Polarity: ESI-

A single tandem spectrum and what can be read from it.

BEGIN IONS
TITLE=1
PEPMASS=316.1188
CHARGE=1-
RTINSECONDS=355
316.1190 999 precursor
286.1080 57 C16H16NO4- (CH2O lost)
272.1294 35 C16H18NO3- (CO2 lost)
234.9474 18
216.0666 120 C12H10NO3-
199.0406 15 C12H7O3-
187.0400 43 C11H7O3-
176.9883 15
173.0610 78 C11H9O2-
152.9437 62
145.0661 24 C10H9O-
143.0503 92 C10H7O-
99.0452 17 C5H7O2-
59.0139 31 C2H3O2-
END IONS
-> C17H18NO5-; most likely C17H19NO5 as [M-H]-. No structure assigned. Confidence 0.72.
